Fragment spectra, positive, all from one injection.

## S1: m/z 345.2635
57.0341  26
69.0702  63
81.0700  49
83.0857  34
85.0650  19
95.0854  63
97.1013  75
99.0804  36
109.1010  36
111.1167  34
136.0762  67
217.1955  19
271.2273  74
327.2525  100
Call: C19H37O5+; most likely C19H36O5 as [M+H]+. No structure assigned. (p = 0.93). Retention time: 6.9 min.
Annotated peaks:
327.2525 C19H35O4+ (H2O lost)
271.2273 C16H31O3+ (C3H6O2 lost)
217.1955 C16H25+ (C3H12O5 lost)
111.1167 C8H15+
109.1010 C8H13+
99.0804 C6H11O+
97.1013 C7H13+
95.0854 C7H11+
85.0650 C5H9O+
83.0857 C6H11+
81.0700 C6H9+
69.0702 C5H9+
57.0341 C3H5O+

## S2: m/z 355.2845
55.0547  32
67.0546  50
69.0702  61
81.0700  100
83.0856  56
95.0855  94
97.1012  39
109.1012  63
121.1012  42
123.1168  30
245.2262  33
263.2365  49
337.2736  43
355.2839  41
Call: C21H39O4+; most likely C21H38O4 as [M+H]+. No structure assigned. Likely class: Fatty Acyls. (p = 0.95). Retention time: 6.9 min.
Annotated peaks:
355.2839 C21H39O4+ precursor
337.2736 C21H37O3+ (H2O lost)
263.2365 C18H31O+ (C3H8O3 lost)
245.2262 C18H29+ (C3H10O4 lost)
123.1168 C9H15+
121.1012 C9H13+
109.1012 C8H13+
97.1012 C7H13+
95.0855 C7H11+
83.0856 C6H11+
81.0700 C6H9+
69.0702 C5H9+
67.0546 C5H7+
55.0547 C4H7+

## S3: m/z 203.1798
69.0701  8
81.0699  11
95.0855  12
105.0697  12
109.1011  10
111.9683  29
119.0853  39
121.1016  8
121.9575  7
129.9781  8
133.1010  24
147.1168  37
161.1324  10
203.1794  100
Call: Composition C15H23+; not identified further. (p = 1.00). Retention time: 6.8 min.
Annotated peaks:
203.1794 C15H23+ precursor
161.1324 C12H17+ (C3H6 lost)
147.1168 C11H15+ (C4H8 lost)
133.1010 C10H13+ (C5H10 lost)
121.1016 C9H13+ (C6H10 lost)
119.0853 C9H11+ (C6H12 lost)
109.1011 C8H13+ (C7H10 lost)
105.0697 C8H9+ (C7H14 lost)
95.0855 C7H11+ (C8H12 lost)
81.0699 C6H9+ (C9H14 lost)
69.0701 C5H9+ (C10H14 lost)

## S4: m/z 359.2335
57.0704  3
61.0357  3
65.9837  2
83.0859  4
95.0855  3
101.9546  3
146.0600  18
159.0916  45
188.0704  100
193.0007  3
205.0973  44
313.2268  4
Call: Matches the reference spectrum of C10:0 N-Acyl Tryptophan. Formula C21H30N2O3, ion [M+H]+, structure c1ccc2c(CC(NC(=O)CCCCCCCCC)C(=O)O)c[nH]c2c1. Retention time: 6.9 min.
Annotated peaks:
313.2268 C20H29N2O+ (CH2O2 lost)
205.0973 C11H13N2O2+ (piece *NC(Cc1c[nH]c2ccccc12)C(=O)O)
188.0704 C11H10NO2+ (piece *C(Cc1c[nH]c2ccccc12)C(=O)O)
159.0916 C10H11N2+ tryptophan immonium
146.0600 C9H8NO+
95.0855 C7H11+
83.0859 C6H11+

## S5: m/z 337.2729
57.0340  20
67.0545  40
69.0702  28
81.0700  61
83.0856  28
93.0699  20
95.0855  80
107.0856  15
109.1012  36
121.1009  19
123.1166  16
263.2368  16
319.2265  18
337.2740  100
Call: Composition C21H37O3+; not identified further. (p = 1.00). Retention time: 6.9 min.
Annotated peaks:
337.2740 C21H37O3+ precursor
263.2368 C18H31O+ (C3H6O2 lost)
123.1166 C9H15+
121.1009 C9H13+
109.1012 C8H13+
107.0856 C8H11+
95.0855 C7H11+
93.0699 C7H9+
83.0856 C6H11+
81.0700 C6H9+
69.0702 C5H9+
67.0545 C5H7+
57.0340 C3H5O+

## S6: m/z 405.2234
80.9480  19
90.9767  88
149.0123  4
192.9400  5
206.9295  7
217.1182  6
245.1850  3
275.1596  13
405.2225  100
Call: No confident match or formula. Retention time: 6.8 min.

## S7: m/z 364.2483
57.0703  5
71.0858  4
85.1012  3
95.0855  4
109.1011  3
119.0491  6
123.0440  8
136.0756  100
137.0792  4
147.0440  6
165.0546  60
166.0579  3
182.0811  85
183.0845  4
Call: N-Dodecanoyl-L-Tyrosine, C21H33NO4, [M+H]+, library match (level 2). SMILES CCCCCCCCCCCC(=O)NC(Cc1ccc(O)cc1)C(=O)O Chain, branch and double-bond positions are not determined. Compound class: Organic acids and derivatives / Carboxylic acids and derivatives. Retention time: 6.9 min.
Annotated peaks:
182.0811 C9H12NO3+ (C12H22O lost)
165.0546 C9H9O3+ (C12H25NO lost)
147.0440 C9H7O2+
136.0756 C8H10NO+
123.0440 C7H7O2+
119.0491 C8H7O+
109.1011 C8H13+
95.0855 C7H11+
85.1012 C6H13+
71.0858 C5H11+
57.0703 C4H9+

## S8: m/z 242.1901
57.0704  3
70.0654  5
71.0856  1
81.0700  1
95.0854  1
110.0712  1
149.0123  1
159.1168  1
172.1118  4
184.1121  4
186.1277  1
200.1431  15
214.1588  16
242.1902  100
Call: Composition C17H24N+; not identified further. (p = 0.99). Retention time: 6.8 min.
Annotated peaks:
242.1902 C17H24N+ precursor
214.1588 C15H20N+ (C2H4 lost)
200.1431 C14H18N+ (C3H6 lost)
186.1277 C13H16N+ (C4H8 lost)
184.1121 C13H14N+ (C4H10 lost)
172.1118 C12H14N+ (C5H10 lost)
159.1168 C12H15+ (C5H9N lost)
95.0854 C7H11+ (C10H13N lost)
81.0700 C6H9+ (C11H15N lost)
71.0856 C5H11+ (C12H13N lost)
70.0654 C4H8N+ (C13H16 lost)
57.0704 C4H9+ (C13H15N lost)

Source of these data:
Organism: Escherichia coli
MS platform: Q Exactive
Preparation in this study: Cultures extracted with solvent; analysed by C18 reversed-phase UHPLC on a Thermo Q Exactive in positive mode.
Method: C18 RP-UHPLC positive, Q Exactive
Title: cheese cultures - Jan 2018
Tags: cheese, bacteria, fungi, untargeted
MassIVE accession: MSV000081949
